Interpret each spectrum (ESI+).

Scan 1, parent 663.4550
551.3286 ... 100 C34H48O4P+, 495.2660 ... 78 C30H40O4P+
607.3905 ... 66 C38H56O4P+, 552.3293 ... 35
608.3949 ... 34, 663.4561 ... 24 C42H64O4P+ precursor
496.2690 ... 22, 439.2064 ... 10
553.3352 ... 8, 609.3975 ... 8
Annotation: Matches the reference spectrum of Tris(2,4-di-tert-butylphenyl)phosphate. Formula C42H63O4P, ion [M+H]+, structure CC(C)(C)c1ccc(OP(=O)(Oc2ccc(C(C)(C)C)cc2C(C)(C)C)Oc2ccc(C(C)(C)C)cc2C(C)(C)C)c(C(C)(C)C)c1. Eluted at 7.9 min.

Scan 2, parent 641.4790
313.2175 ... 100 C21H29O2+, 311.2013 ... 63 C21H27O2+
293.1925 ... 40, 313.2737 ... 37 C19H37O3+
599.4579 ... 30, 623.4692 ... 25 C40H63O5+
181.1076 ... 21 C7H17O5+, 293.1562 ... 18
314.2742 ... 18, 625.4830 ... 17
626.4772 ... 13, 167.0878 ... 12
624.4612 ... 12, 295.2173 ... 12
387.2460 ... 12, 600.4772 ... 11 C38H64O5+•
157.1042 ... 11, 314.2274 ... 10
Annotation: Composition C40H65O6+; not identified further. Eluted at 7.5 min.

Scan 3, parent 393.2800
173.0963 ... 100 C12H13O+, 174.0989 ... 11
213.1287 ... 10 C15H17O+, 171.0814 ... 8 C12H11O+
267.1765 ... 5, 145.1009 ... 5 C11H13+
Annotation: Composition C27H37O2+; not identified further. Eluted at 7.4 min.

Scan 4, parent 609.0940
417.0389 ... 100, 163.0383 ... 38
434.0417 ... 30, 435.0439 ... 26
591.0861 ... 24 C22H14F3N8O9+, 418.0381 ... 21
447.0718 ... 20, 416.0348 ... 17
255.0036 ... 17, 341.0425 ... 17
409.0185 ... 12, 419.0406 ... 11
345.0048 ... 10, 210.0089 ... 10
145.0300 ... 10 C6H6FO3+, 399.0267 ... 9
211.0172 ... 9, 337.0862 ... 8
Annotation: Best formula C22H15F3N8O10 as [M+H]+; not identified further. Eluted at 2.0 min.

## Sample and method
Organism or sample type: Lecanicillium psalliotae
Instrument: Xevo TQ MS
This injection: medium: coffee; strain: H35
Study: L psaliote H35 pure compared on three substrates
Tags: Hyperparasite fungi
Accession: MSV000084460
